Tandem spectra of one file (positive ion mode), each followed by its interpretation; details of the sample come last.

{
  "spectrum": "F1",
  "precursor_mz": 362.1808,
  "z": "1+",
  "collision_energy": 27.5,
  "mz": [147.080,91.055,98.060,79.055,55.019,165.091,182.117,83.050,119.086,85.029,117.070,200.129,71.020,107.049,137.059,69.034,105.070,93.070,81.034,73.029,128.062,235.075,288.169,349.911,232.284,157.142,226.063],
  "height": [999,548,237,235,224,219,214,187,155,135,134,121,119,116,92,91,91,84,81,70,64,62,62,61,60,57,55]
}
Ion formula C16H28NO8+; adduct and structure open.
Assigned peaks: 55.019: C3H3O+; 69.034: C4H5O+; 73.029: C3H5O2+; 79.055: C6H7+; 81.034: C5H5O+; 83.050: C5H7O+; 85.029: C4H5O2+; 91.055: C7H7+; 93.070: C7H9+; 105.070: C8H9+; 107.049: C7H7O+; 117.070: C9H9+; 119.086: C9H11+; 147.080: C10H11O+; 165.091: C10H13O2+ (loss of C6H15NO6); 182.117: C10H16NO2+ (loss of C6H12O6); 200.129: C10H18NO3+ (loss of C6H10O5)

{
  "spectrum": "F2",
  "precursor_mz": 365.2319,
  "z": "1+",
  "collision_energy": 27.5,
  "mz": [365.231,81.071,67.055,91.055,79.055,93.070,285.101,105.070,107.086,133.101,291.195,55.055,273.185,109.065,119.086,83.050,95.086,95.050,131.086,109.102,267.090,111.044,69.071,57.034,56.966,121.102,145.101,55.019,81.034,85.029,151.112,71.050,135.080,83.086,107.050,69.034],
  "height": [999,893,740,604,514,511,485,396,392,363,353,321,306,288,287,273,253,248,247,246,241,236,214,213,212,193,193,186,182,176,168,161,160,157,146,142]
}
Ion formula C21H33O5+; adduct and structure open.
Assigned peaks: 55.019: C3H3O+; 55.055: C4H7+; 57.034: C3H5O+; 67.055: C5H7+; 69.034: C4H5O+; 69.071: C5H9+; 71.050: C4H7O+; 79.055: C6H7+; 81.034: C5H5O+; 81.071: C6H9+; 83.050: C5H7O+; 83.086: C6H11+; 85.029: C4H5O2+; 91.055: C7H7+; 93.070: C7H9+; 95.050: C6H7O+; 95.086: C7H11+; 105.070: C8H9+; 107.050: C7H7O+; 107.086: C8H11+; 109.065: C7H9O+; 109.102: C8H13+; 111.044: C6H7O2+; 119.086: C9H11+; 121.102: C9H13+; 131.086: C10H11+; 133.101: C10H13+; 135.080: C9H11O+; 145.101: C11H13+; 151.112: C10H15O+; 273.185: C18H25O2+ (loss of C3H8O3); 291.195: C18H27O3+ (loss of C3H6O2); 365.231: C21H33O5+ (precursor)

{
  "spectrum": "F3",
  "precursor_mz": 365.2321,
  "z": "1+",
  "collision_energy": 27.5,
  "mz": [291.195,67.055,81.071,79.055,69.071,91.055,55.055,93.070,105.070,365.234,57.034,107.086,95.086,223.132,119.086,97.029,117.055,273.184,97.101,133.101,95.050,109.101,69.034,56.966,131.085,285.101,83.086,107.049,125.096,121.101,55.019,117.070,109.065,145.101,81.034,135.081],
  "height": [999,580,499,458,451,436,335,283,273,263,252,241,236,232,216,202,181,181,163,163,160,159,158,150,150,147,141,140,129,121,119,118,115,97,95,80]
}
Ion formula C21H33O5+; adduct and structure open.
Assigned peaks: 55.019: C3H3O+; 55.055: C4H7+; 57.034: C3H5O+; 67.055: C5H7+; 69.034: C4H5O+; 69.071: C5H9+; 79.055: C6H7+; 81.034: C5H5O+; 81.071: C6H9+; 83.086: C6H11+; 91.055: C7H7+; 93.070: C7H9+; 95.050: C6H7O+; 95.086: C7H11+; 97.029: C5H5O2+; 97.101: C7H13+; 105.070: C8H9+; 107.049: C7H7O+; 107.086: C8H11+; 109.065: C7H9O+; 109.101: C8H13+; 117.055: C5H9O3+; 117.070: C9H9+; 119.086: C9H11+; 121.101: C9H13+; 125.096: C8H13O+; 131.085: C10H11+; 133.101: C10H13+; 135.081: C9H11O+; 145.101: C11H13+; 223.132: C13H19O3+ (loss of C8H14O2); 273.184: C18H25O2+ (loss of C3H8O3); 291.195: C18H27O3+ (loss of C3H6O2); 365.234: C21H33O5+ (precursor)

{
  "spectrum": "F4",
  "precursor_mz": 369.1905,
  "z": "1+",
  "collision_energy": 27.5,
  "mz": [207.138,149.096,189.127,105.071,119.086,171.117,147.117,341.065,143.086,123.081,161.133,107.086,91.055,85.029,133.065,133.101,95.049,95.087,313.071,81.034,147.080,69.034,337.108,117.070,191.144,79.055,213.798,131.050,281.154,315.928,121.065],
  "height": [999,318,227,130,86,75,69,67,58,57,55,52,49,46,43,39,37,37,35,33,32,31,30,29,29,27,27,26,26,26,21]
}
Ion formula C19H29O7+; adduct and structure open.
Assigned peaks: 85.029: C4H5O2+; 91.055: C7H7+; 105.071: C8H9+; 107.086: C8H11+; 119.086: C9H11+; 123.081: C8H11O+; 133.065: C9H9O+; 143.086: C11H11+; 147.117: C11H15+; 149.096: C10H13O+; 161.133: C12H17+; 171.117: C13H15+ (loss of C6H14O7); 189.127: C13H17O+ (loss of C6H12O6); 207.138: C13H19O2+ (loss of C6H10O5)

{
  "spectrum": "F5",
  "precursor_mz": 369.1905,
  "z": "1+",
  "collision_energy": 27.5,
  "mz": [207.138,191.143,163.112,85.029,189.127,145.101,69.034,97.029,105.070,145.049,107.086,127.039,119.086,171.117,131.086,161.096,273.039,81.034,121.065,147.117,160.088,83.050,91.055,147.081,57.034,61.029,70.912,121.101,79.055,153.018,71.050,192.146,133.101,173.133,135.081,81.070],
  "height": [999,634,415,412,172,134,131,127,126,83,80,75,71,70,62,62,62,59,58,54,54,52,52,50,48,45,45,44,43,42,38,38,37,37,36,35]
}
Ion formula C19H29O7+; adduct and structure open.
Assigned peaks: 57.034: C3H5O+; 61.029: C2H5O2+; 69.034: C4H5O+; 79.055: C6H7+; 81.034: C5H5O+; 83.050: C5H7O+; 85.029: C4H5O2+; 91.055: C7H7+; 97.029: C5H5O2+; 105.070: C8H9+; 107.086: C8H11+; 119.086: C9H11+; 121.065: C8H9O+; 121.101: C9H13+; 127.039: C6H7O3+; 131.086: C10H11+; 145.049: C6H9O4+; 145.101: C11H13+; 147.081: C10H11O+; 147.117: C11H15+; 153.018: C7H5O4+; 161.096: C11H13O+; 163.112: C11H15O+; 171.117: C13H15+ (loss of C6H14O7); 189.127: C13H17O+ (loss of C6H12O6); 191.143: C13H19O+ (loss of C6H10O6); 207.138: C13H19O2+ (loss of C6H10O5)

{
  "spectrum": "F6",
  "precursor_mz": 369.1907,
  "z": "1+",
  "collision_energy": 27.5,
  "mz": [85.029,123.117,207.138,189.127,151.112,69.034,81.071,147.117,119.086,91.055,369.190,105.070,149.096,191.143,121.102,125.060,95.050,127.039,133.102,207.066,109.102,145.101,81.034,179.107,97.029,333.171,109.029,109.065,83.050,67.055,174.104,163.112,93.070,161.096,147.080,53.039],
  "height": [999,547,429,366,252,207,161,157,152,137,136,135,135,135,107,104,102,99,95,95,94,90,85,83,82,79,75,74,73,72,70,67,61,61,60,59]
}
Ion formula C19H29O7+; adduct and structure open.
Assigned peaks: 53.039: C4H5+; 67.055: C5H7+; 69.034: C4H5O+; 81.034: C5H5O+; 81.071: C6H9+; 83.050: C5H7O+; 85.029: C4H5O2+; 91.055: C7H7+; 93.070: C7H9+; 95.050: C6H7O+; 97.029: C5H5O2+; 105.070: C8H9+; 109.029: C6H5O2+; 109.065: C7H9O+; 109.102: C8H13+; 119.086: C9H11+; 121.102: C9H13+; 123.117: C9H15+; 125.060: C7H9O2+; 127.039: C6H7O3+; 133.102: C10H13+; 145.101: C11H13+; 147.080: C10H11O+; 147.117: C11H15+; 149.096: C10H13O+; 151.112: C10H15O+; 161.096: C11H13O+; 163.112: C11H15O+; 179.107: C11H15O2+ (loss of C8H14O5); 189.127: C13H17O+ (loss of C6H12O6); 191.143: C13H19O+ (loss of C6H10O6); 207.066: C11H11O4+ (loss of C8H18O3); 207.138: C13H19O2+ (loss of C6H10O5); 333.171: C19H25O5+ (loss of 2 H2O); 369.190: C19H29O7+ (precursor)

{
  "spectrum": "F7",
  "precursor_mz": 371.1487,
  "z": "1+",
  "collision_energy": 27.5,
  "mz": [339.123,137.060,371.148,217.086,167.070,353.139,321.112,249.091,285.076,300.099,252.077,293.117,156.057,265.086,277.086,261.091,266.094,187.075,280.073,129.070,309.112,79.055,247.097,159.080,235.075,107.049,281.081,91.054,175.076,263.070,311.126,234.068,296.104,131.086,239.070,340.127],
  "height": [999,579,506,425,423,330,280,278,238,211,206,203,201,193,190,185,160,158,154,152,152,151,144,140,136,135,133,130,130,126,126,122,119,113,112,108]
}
Ion formula C21H23O6+; adduct and structure open.
Assigned peaks: 79.055: C6H7+; 91.054: C7H7+; 107.049: C7H7O+; 129.070: C10H9+; 131.086: C10H11+; 137.060: C8H9O2+; 156.057: C11H8O+•; 159.080: C11H11O+; 167.070: C9H11O3+; 175.076: C11H11O2+ (loss of C10H12O4); 187.075: C12H11O2+ (loss of C9H12O4); 217.086: C13H13O3+ (loss of C8H10O3); 234.068: C16H10O2+•; 235.075: C16H11O2+ (loss of C5H12O4); 239.070: C15H11O3+ (loss of C6H12O3); 247.097: C14H15O4+ (loss of C7H8O2); 249.091: C17H13O2+ (loss of C4H10O4); 261.091: C18H13O2+ (loss of C3H10O4); 265.086: C17H13O3+ (loss of C4H10O3); 266.094: C17H14O3+•; 277.086: C18H13O3+ (loss of C3H10O3); 280.073: C17H12O4+•; 281.081: C17H13O4+ (loss of C4H10O2); 285.076: C16H13O5+ (loss of C5H10O); 293.117: C19H17O3+ (loss of C2H6O3); 296.104: C18H16O4+•; 300.099: C17H16O5+•; 309.112: C19H17O4+ (loss of C2H6O2); 321.112: C20H17O4+ (loss of CH6O2); 339.123: C20H19O5+ (loss of CH4O); 353.139: C21H21O5+ (loss of H2O); 371.148: C21H23O6+ (precursor)

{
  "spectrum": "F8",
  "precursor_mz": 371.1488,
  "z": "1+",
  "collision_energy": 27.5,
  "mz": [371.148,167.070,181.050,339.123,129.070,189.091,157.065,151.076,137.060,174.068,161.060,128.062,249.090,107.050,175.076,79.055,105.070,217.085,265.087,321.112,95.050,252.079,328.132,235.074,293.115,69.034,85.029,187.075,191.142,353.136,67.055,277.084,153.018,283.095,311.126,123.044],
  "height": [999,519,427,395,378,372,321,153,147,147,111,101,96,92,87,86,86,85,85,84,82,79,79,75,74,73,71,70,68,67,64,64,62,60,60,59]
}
Ion formula C21H23O6+; adduct and structure open.
Assigned peaks: 67.055: C5H7+; 69.034: C4H5O+; 79.055: C6H7+; 85.029: C4H5O2+; 95.050: C6H7O+; 105.070: C8H9+; 107.050: C7H7O+; 123.044: C7H7O2+; 128.062: C10H8+•; 129.070: C10H9+; 137.060: C8H9O2+; 151.076: C9H11O2+; 153.018: C7H5O4+; 157.065: C11H9O+; 161.060: C10H9O2+; 167.070: C9H11O3+; 174.068: C11H10O2+•; 175.076: C11H11O2+ (loss of C10H12O4); 181.050: C9H9O4+ (loss of C12H14O2); 187.075: C12H11O2+ (loss of C9H12O4); 189.091: C12H13O2+ (loss of C9H10O4); 252.079: C16H12O3+•; 265.087: C17H13O3+ (loss of C4H10O3); 321.112: C20H17O4+ (loss of CH6O2); 328.132: C19H20O5+•; 339.123: C20H19O5+ (loss of CH4O); 371.148: C21H23O6+ (precursor)

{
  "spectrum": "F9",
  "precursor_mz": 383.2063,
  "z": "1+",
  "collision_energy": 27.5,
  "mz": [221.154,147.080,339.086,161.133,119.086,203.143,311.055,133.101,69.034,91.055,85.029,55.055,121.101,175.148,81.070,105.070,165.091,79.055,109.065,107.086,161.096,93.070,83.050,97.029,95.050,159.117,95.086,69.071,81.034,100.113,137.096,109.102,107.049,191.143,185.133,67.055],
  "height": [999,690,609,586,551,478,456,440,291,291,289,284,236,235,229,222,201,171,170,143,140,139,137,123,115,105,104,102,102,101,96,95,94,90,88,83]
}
Ion C20H31O7+, likely [M+H]+ of C20H30O7; structure open.
Structure candidates for C20H30O7 [M+H]+, most likely first: CC1(C)CC2C3=CC(=O)CC3(C)C(OC3OC(CO)C(O)C(O)C3O)C2C1 (0.26); C=C(C)C1C=C2C(=CC(OC3OC(CO)C(O)C(O)C3O)C(O)C2C)CC1 (0.14); something else (0.60)
Assigned peaks: 55.055: C4H7+; 67.055: C5H7+; 69.034: C4H5O+; 69.071: C5H9+; 79.055: C6H7+; 81.034: C5H5O+; 81.070: C6H9+; 83.050: C5H7O+; 85.029: C4H5O2+; 91.055: C7H7+; 93.070: C7H9+; 95.050: C6H7O+; 95.086: C7H11+; 97.029: C5H5O2+; 105.070: C8H9+; 107.049: C7H7O+; 107.086: C8H11+; 109.065: C7H9O+; 109.102: C8H13+; 119.086: C9H11+; 121.101: C9H13+; 133.101: C10H13+; 137.096: C9H13O+; 147.080: C10H11O+; 159.117: C12H15+; 161.096: C11H13O+; 161.133: C12H17+; 165.091: C10H13O2+; 175.148: C13H19+; 185.133: C14H17+ (loss of C6H14O7); 191.143: C13H19O+ (loss of C7H12O6); 203.143: C14H19O+ (loss of C6H12O6); 221.154: C14H21O2+ (loss of C6H10O5)

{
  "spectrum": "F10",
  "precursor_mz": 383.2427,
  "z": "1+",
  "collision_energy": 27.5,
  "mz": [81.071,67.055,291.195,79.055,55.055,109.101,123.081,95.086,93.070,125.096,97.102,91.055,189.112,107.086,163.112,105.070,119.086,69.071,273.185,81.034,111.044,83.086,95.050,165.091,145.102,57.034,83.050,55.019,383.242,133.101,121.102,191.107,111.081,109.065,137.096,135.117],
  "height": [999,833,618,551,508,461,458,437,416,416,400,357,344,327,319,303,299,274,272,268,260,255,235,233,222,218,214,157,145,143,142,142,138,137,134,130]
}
Ion formula C21H35O6+; adduct and structure open.
Assigned peaks: 55.019: C3H3O+; 55.055: C4H7+; 57.034: C3H5O+; 67.055: C5H7+; 69.071: C5H9+; 79.055: C6H7+; 81.034: C5H5O+; 81.071: C6H9+; 83.050: C5H7O+; 83.086: C6H11+; 91.055: C7H7+; 93.070: C7H9+; 95.050: C6H7O+; 95.086: C7H11+; 97.102: C7H13+; 105.070: C8H9+; 107.086: C8H11+; 109.065: C7H9O+; 109.101: C8H13+; 111.044: C6H7O2+; 111.081: C7H11O+; 119.086: C9H11+; 121.102: C9H13+; 123.081: C8H11O+; 125.096: C8H13O+; 133.101: C10H13+; 135.117: C10H15+; 137.096: C9H13O+; 145.102: C11H13+; 163.112: C11H15O+; 165.091: C10H13O2+; 189.112: C9H17O4+ (loss of C12H18O2); 191.107: C12H15O2+ (loss of C9H20O4); 273.185: C18H25O2+ (loss of C3H10O4); 291.195: C18H27O3+ (loss of C3H8O3); 383.242: C21H35O6+ (precursor)

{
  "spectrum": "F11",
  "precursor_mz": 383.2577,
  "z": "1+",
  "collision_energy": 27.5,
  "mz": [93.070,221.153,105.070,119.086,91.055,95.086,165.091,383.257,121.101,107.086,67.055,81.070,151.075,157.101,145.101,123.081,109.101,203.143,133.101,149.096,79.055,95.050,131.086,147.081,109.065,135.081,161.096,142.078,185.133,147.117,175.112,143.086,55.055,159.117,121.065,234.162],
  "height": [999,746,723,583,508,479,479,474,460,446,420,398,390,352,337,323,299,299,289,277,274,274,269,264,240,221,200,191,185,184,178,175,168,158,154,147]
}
Ion C25H35O3+, likely [M+H]+ of C25H34O3; structure open. Likely class: Prenol lipids.
Structure candidates for C25H34O3 [M+H]+, most likely first: 5,6-epoxy-3-hydroxy-5,6-dihydro-12'-apo-beta-caroten-12'-al, CC(C=O)=CC=CC=C(C)C=CC=C(C)C=CC12OC1(C)CC(O)CC2(C)C (0.25); CC(C=O)=CC=CC=C(C)C=CC=C(C)C=C=C1C(C)(C)CC(O)CC1(C)O (0.04); CC(C=CC=C(C)C=CC1=C(C)C(=O)C(O)CC1(C)C)=CC=CC=C(C)CO (in silico) (0.03); something else (0.68)
Assigned peaks: 55.055: C4H7+; 67.055: C5H7+; 79.055: C6H7+; 81.070: C6H9+; 91.055: C7H7+; 93.070: C7H9+; 95.050: C6H7O+; 95.086: C7H11+; 105.070: C8H9+; 107.086: C8H11+; 109.065: C7H9O+; 109.101: C8H13+; 119.086: C9H11+; 121.065: C8H9O+; 121.101: C9H13+; 123.081: C8H11O+; 131.086: C10H11+; 133.101: C10H13+; 135.081: C9H11O+; 142.078: C11H10+•; 143.086: C11H11+; 145.101: C11H13+; 147.081: C10H11O+; 147.117: C11H15+; 149.096: C10H13O+; 151.075: C9H11O2+; 157.101: C12H13+; 159.117: C12H15+; 161.096: C11H13O+; 165.091: C10H13O2+; 175.112: C12H15O+; 185.133: C14H17+ (loss of C11H18O3); 203.143: C14H19O+ (loss of C11H16O2); 221.153: C14H21O2+ (loss of C11H14O); 234.162: C15H22O2+•; 383.257: C25H35O3+ (precursor)

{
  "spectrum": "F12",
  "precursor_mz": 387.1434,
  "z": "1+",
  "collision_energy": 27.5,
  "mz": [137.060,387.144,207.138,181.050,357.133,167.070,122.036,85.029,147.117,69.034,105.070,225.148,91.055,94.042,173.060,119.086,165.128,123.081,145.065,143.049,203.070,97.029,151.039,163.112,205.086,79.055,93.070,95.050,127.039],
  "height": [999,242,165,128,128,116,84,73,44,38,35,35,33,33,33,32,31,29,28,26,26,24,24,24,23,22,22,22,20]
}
Tentative composition C21H23O7+.
Assigned peaks: 85.029: C4H5O2+; 137.060: C8H9O2+; 147.117: C11H15+; 167.070: C9H11O3+; 181.050: C9H9O4+; 207.138: C13H19O2+ (loss of C8H4O5); 357.133: C20H21O6+ (loss of CH2O); 387.144: C21H23O7+ (precursor)

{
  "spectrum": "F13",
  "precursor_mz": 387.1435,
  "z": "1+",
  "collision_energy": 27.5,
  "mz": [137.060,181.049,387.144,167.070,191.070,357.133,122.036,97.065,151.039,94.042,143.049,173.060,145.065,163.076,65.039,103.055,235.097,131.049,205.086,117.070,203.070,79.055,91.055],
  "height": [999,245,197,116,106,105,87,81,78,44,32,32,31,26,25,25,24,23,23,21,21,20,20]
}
Ion formula C21H23O7+; adduct and structure open.
Assigned peaks: 97.065: C6H9O+; 137.060: C8H9O2+; 151.039: C8H7O3+; 167.070: C9H11O3+; 181.049: C9H9O4+; 191.070: C11H11O3+ (loss of C10H12O4); 357.133: C20H21O6+ (loss of CH2O); 387.144: C21H23O7+ (precursor)

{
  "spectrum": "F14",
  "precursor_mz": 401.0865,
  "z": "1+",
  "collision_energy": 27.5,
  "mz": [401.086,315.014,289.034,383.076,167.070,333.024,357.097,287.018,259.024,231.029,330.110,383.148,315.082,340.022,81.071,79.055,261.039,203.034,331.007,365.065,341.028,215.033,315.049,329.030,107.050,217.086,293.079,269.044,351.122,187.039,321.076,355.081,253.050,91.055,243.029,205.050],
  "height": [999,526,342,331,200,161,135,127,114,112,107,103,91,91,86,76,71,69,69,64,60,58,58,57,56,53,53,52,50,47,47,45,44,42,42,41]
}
Ion formula C20H17O9+; adduct and structure open.
Assigned peaks: 79.055: C6H7+; 81.071: C6H9+; 91.055: C7H7+; 107.050: C7H7O+; 167.070: C9H11O3+; 187.039: C11H7O3+; 203.034: C11H7O4+ (loss of C9H10O5); 205.050: C11H9O4+ (loss of C9H8O5); 215.033: C12H7O4+ (loss of C8H10O5); 217.086: C13H13O3+ (loss of C7H4O6); 231.029: C12H7O5+ (loss of C8H10O4); 243.029: C13H7O5+ (loss of C7H10O4); 253.050: C15H9O4+ (loss of C5H8O5); 259.024: C13H7O6+ (loss of C7H10O3); 261.039: C13H9O6+ (loss of C7H8O3); 289.034: C14H9O7+ (loss of C6H8O2); 315.049: C16H11O7+ (loss of C4H6O2); 321.076: C19H13O5+ (loss of CH4O4); 329.030: C16H9O8+ (loss of C4H8O); 333.024: C15H9O9+ (loss of C5H8); 355.081: C19H15O7+ (loss of CH2O2); 357.097: C19H17O7+ (loss of CO2); 365.065: C20H13O7+ (loss of 2 H2O); 383.076: C20H15O8+ (loss of H2O); 401.086: C20H17O9+ (precursor)

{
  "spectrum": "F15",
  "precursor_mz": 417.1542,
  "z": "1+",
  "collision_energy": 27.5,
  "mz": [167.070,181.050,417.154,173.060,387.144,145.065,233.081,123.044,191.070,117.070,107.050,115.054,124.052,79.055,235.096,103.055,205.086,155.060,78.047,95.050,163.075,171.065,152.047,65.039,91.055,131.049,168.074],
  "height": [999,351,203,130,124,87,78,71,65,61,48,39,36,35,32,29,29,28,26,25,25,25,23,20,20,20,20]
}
Ion formula C22H25O8+; adduct and structure open.
Structure candidates for C22H26O9 [M+H-H2O]+, most likely first: Ciwujiatone, COc1cc(C(=O)C2COC(c3cc(OC)c(O)c(OC)c3)C2CO)cc(OC)c1O (0.34); something else (0.66)
Assigned peaks: 107.050: C7H7O+; 117.070: C9H9+; 123.044: C7H7O2+; 145.065: C10H9O+; 167.070: C9H11O3+; 173.060: C11H9O2+; 181.050: C9H9O4+; 191.070: C11H11O3+; 233.081: C13H13O4+ (loss of C9H12O4); 387.144: C21H23O7+ (loss of CH2O); 417.154: C22H25O8+ (precursor)

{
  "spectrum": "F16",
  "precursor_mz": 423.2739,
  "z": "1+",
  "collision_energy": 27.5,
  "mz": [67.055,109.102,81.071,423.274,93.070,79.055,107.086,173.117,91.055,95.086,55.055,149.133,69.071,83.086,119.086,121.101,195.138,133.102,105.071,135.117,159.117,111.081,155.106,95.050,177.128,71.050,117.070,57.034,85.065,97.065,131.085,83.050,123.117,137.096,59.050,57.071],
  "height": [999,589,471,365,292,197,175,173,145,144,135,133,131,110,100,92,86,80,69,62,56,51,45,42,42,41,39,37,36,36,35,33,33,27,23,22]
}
Ion formula C24H39O6+; adduct and structure open.
Assigned peaks: 55.055: C4H7+; 67.055: C5H7+; 69.071: C5H9+; 71.050: C4H7O+; 79.055: C6H7+; 81.071: C6H9+; 83.086: C6H11+; 91.055: C7H7+; 93.070: C7H9+; 95.050: C6H7O+; 95.086: C7H11+; 105.071: C8H9+; 107.086: C8H11+; 109.102: C8H13+; 111.081: C7H11O+; 119.086: C9H11+; 121.101: C9H13+; 133.102: C10H13+; 135.117: C10H15+; 149.133: C11H17+; 155.106: C9H15O2+; 159.117: C12H15+; 173.117: C9H17O3+; 177.128: C12H17O+; 195.138: C12H19O2+; 423.274: C24H39O6+ (precursor)

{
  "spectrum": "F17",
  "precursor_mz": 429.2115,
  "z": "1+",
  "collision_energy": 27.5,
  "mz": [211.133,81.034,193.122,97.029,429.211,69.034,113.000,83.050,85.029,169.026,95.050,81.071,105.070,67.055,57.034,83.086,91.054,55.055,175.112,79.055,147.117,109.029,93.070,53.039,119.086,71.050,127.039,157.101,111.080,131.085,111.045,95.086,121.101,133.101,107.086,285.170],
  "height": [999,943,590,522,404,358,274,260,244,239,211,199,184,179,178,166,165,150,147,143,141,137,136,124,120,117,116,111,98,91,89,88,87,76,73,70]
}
Ion formula C21H33O9+; adduct and structure open.
Assigned peaks: 53.039: C4H5+; 55.055: C4H7+; 57.034: C3H5O+; 67.055: C5H7+; 69.034: C4H5O+; 71.050: C4H7O+; 79.055: C6H7+; 81.034: C5H5O+; 81.071: C6H9+; 83.050: C5H7O+; 83.086: C6H11+; 85.029: C4H5O2+; 91.054: C7H7+; 93.070: C7H9+; 95.050: C6H7O+; 95.086: C7H11+; 97.029: C5H5O2+; 105.070: C8H9+; 107.086: C8H11+; 109.029: C6H5O2+; 111.045: C6H7O2+; 111.080: C7H11O+; 119.086: C9H11+; 121.101: C9H13+; 127.039: C6H7O3+; 131.085: C10H11+; 133.101: C10H13+; 147.117: C11H15+; 157.101: C12H13+; 175.112: C12H15O+; 193.122: C12H17O2+; 211.133: C12H19O3+; 285.170: C15H25O5+ (loss of C6H8O4); 429.211: C21H33O9+ (precursor)

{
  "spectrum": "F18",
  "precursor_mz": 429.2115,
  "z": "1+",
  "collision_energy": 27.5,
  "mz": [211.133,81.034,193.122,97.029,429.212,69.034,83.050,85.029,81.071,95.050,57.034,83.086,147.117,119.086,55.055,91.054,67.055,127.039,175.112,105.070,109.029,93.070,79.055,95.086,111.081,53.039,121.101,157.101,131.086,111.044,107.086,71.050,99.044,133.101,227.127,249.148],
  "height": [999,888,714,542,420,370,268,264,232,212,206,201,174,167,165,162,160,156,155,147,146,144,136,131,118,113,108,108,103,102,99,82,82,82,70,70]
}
Ion formula C21H33O9+; adduct and structure open.
Assigned peaks: 53.039: C4H5+; 55.055: C4H7+; 57.034: C3H5O+; 67.055: C5H7+; 69.034: C4H5O+; 71.050: C4H7O+; 79.055: C6H7+; 81.034: C5H5O+; 81.071: C6H9+; 83.050: C5H7O+; 83.086: C6H11+; 85.029: C4H5O2+; 91.054: C7H7+; 93.070: C7H9+; 95.050: C6H7O+; 95.086: C7H11+; 97.029: C5H5O2+; 99.044: C5H7O2+; 105.070: C8H9+; 107.086: C8H11+; 109.029: C6H5O2+; 111.044: C6H7O2+; 111.081: C7H11O+; 119.086: C9H11+; 121.101: C9H13+; 127.039: C6H7O3+; 131.086: C10H11+; 133.101: C10H13+; 147.117: C11H15+; 157.101: C12H13+; 175.112: C12H15O+; 193.122: C12H17O2+; 211.133: C12H19O3+; 227.127: C12H19O4+; 249.148: C15H21O3+ (loss of C6H12O6); 429.212: C21H33O9+ (precursor)

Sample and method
Organism listed for the study: Triadica sebifera
Instrument: Q Exactive
Title: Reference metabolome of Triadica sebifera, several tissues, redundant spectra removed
